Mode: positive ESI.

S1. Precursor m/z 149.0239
> {149.0240, 100} [precursor]
> {121.0290, 25} [C7H5O2+ (loss of CO)]
> {111.0446, 2}
> {105.0342, 2} [C7H5O+ (loss of CO2)]
> {93.0338, 2} [C6H5O+ (loss of C2O2)]
> {118.9993, 1}
> {90.8758, 1}
Call: The ion is C8H5O3+. Retention time: 6.1 min. Collision energy 30.

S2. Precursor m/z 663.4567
> {495.2674, 100} [C30H40O4P+]
> {439.2047, 61} [C26H32O4P+]
> {551.3303, 60} [C34H48O4P+]
> {607.3933, 53} [C38H56O4P+ (loss of C4H8)]
> {383.1420, 34} [C22H24O4P+]
> {663.4561, 19} [precursor]
> {327.0793, 12}
Call: Tris(2,4-di-tert-butylphenyl)phosphate, C42H63O4P, [M+H]+, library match (level 2). SMILES CC(C)(C)c1ccc(OP(=O)(Oc2ccc(C(C)(C)C)cc2C(C)(C)C)Oc2ccc(C(C)(C)C)cc2C(C)(C)C)c(C(C)(C)C)c1. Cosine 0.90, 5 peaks. Retention time: 6.0 min. Collision energy 30.

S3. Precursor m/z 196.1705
> {196.1704, 100} [precursor]
> {81.0700, 1} [C6H9+]
> {84.0449, 1} [C4H6NO+]
> {95.0861, 1} [C7H11+]
Call: The ion is C12H22NO+. Retention time: 6.1 min. Collision energy 30.

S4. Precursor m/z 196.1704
> {196.1704, 100} [precursor]
> {95.0859, 1} [C7H11+]
> {84.0448, 1} [C4H6NO+]
> {81.0702, 1} [C6H9+]
Call: The ion is C12H22NO+. Retention time: 6.1 min. Collision energy 30.

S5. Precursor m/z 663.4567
> {495.2676, 100} [C30H40O4P+]
> {551.3306, 64} [C34H48O4P+]
> {439.2048, 63} [C26H32O4P+]
> {607.3935, 60} [C38H56O4P+ (loss of C4H8)]
> {383.1423, 37} [C22H24O4P+]
> {663.4564, 22} [precursor]
> {327.0795, 13}
Call: Putatively Tris(2,4-di-tert-butylphenyl)phosphate (C42H63O4P, [M+H]+): CC(C)(C)c1ccc(OP(=O)(Oc2ccc(C(C)(C)C)cc2C(C)(C)C)Oc2ccc(C(C)(C)C)cc2C(C)(C)C)c(C(C)(C)C)c1 Isomers are not excluded. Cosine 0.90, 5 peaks. Retention time: 6.1 min. Collision energy 30.

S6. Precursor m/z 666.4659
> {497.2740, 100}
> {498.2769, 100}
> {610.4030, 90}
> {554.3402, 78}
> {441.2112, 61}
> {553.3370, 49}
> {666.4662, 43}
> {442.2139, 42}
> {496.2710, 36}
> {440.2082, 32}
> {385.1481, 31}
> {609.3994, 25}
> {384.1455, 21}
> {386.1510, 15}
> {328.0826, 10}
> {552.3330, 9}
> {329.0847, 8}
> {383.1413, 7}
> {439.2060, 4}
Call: No confident match or formula. Retention time: 6.0 min. Collision energy 30.

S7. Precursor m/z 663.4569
> {495.2677, 100} [C30H40O4P+]
> {439.2050, 54} [C26H32O4P+]
> {551.3306, 50} [C34H48O4P+]
> {607.3936, 39} [C38H56O4P+ (loss of C4H8)]
> {383.1422, 30} [C22H24O4P+]
> {663.4562, 15} [precursor]
> {327.0796, 11}
Call: Neutral formula C42H63O4P ([M+H]+); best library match Tris(2,4-di-tert-butylphenyl)phosphate, SMILES CC(C)(C)c1ccc(OP(=O)(Oc2ccc(C(C)(C)C)cc2C(C)(C)C)Oc2ccc(C(C)(C)C)cc2C(C)(C)C)c(C(C)(C)C)c1. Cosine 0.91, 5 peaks. Retention time: 6.1 min. Collision energy 30.

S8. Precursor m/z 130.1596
> {130.1596, 100} [precursor]
> {88.1124, 83} [C5H14N+ (loss of C3H6)]
> {74.0966, 4} [C4H12N+ (loss of C4H8)]
Call: The ion is C8H20N+. Class: Organonitrogen compounds. Retention time: 6.1 min. Collision energy 30.

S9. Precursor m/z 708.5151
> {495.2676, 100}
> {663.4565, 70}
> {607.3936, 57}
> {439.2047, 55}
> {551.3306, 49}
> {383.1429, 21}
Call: Unassigned. Retention time: 6.1 min. Collision energy 30.

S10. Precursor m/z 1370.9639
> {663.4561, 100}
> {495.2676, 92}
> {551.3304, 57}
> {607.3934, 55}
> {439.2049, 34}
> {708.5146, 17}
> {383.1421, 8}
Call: No confident match or formula. Retention time: 6.1 min. Collision energy 30.

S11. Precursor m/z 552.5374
> {496.2711, 100}
> {264.2697, 67} [C18H34N+]
> {440.2081, 53}
> {384.1454, 36}
> {328.0828, 23}
> {327.0790, 20}
> {383.1419, 20}
> {439.2052, 17}
> {495.2683, 13}
> {282.2813, 8}
> {534.5269, 7} [C35H68NO2+ (loss of H2O)]
> {252.2701, 6} [C17H34N+]
Call: Fragments are those of a ceramide. Mass fits Cer 18:1;O2/17:0, C35H69NO3, as [M+H]+. Retention time: 6.1 min. Collision energy 30.

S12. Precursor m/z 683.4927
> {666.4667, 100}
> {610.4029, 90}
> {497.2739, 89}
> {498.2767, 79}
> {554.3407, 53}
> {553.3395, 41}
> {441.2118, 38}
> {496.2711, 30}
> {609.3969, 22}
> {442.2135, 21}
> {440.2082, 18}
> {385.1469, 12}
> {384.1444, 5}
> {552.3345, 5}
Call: Not annotated. Retention time: 6.1 min. Collision energy 30.

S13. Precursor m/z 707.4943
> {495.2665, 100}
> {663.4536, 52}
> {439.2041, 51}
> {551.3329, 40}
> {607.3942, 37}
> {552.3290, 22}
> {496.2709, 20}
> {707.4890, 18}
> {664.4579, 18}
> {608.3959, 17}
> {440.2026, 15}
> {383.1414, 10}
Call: No confident match or formula. Retention time: 6.1 min. Collision energy 30.

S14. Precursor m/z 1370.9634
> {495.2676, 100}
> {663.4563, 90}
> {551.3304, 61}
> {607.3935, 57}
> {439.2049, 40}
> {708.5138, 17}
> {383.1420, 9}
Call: No annotation. Retention time: 6.0 min. Collision energy 30.

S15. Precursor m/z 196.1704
> {196.1704, 100} [precursor]
> {84.0446, 1} [C4H6NO+]
> {81.0702, 1} [C6H9+]
> {95.0858, 1} [C7H11+]
Call: The ion is C12H22NO+. Retention time: 6.0 min. Collision energy 30.

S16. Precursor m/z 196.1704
> {196.1704, 100} [precursor]
> {95.0858, 1} [C7H11+]
> {84.0446, 1} [C4H6NO+]
> {81.0701, 1} [C6H9+]
Call: The ion is C12H22NO+. Retention time: 6.1 min. Collision energy 30.

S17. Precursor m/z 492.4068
> {102.1281, 100} [C6H16N+]
> {85.1013, 12} [C6H13+]
Call: Best ion formula, uncertain: C30H54NO4+. Retention time: 6.1 min. Collision energy 30.

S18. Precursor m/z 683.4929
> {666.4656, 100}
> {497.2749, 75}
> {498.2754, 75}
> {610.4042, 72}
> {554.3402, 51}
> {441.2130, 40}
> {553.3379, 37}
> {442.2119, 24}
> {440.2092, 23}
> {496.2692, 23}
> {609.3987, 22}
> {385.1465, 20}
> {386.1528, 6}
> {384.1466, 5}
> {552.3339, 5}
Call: No confident match or formula. Retention time: 6.1 min. Collision energy 30.

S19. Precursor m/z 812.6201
> {184.0741, 100} [C5H15NO4P+]
> {86.0967, 10} [C5H12N+]
> {812.6212, 7} [precursor]
> {125.0003, 5} [C2H6O4P+]
Call: [M+H]+ of PC 38:3, C46H86NO8P. Retention time: 6.0 min. Collision energy 30.

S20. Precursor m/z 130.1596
> {130.1596, 100} [precursor]
> {88.1124, 81} [C5H14N+ (loss of C3H6)]
> {74.0967, 5} [C4H12N+ (loss of C4H8)]
Call: The ion is C8H20N+. Retention time: 6.1 min. Collision energy 30.

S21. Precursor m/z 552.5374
> {496.2711, 100}
> {264.2696, 90} [C18H34N+]
> {440.2082, 53}
> {384.1457, 34}
> {328.0826, 23}
> {327.0793, 20}
> {383.1421, 18}
> {439.2048, 16}
> {495.2680, 13}
> {282.2806, 10} [C18H36NO+]
> {534.5267, 10} [C35H68NO2+ (loss of H2O)]
> {252.2695, 9} [C17H34N+]
Call: Lipid: Cer 18:1;O2/17:0 (C35H69NO3, [M+H]+). Double-bond positions are not determined. Retention time: 6.0 min. Collision energy 30.

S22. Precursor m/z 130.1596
> {130.1596, 100} [precursor]
> {88.1124, 81} [C5H14N+ (loss of C3H6)]
> {74.0964, 4} [C4H12N+ (loss of C4H8)]
Call: The ion is C8H20N+. Retention time: 6.0 min. Collision energy 30.

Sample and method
Organism: Homo sapiens
Mass spectrometer: Thermo Q Exactive Plus Orbitrap
Sample: time: time point 12; method: CSH, positive mode; material: jejunum lumen supernatant; factor: Time point 12
Study: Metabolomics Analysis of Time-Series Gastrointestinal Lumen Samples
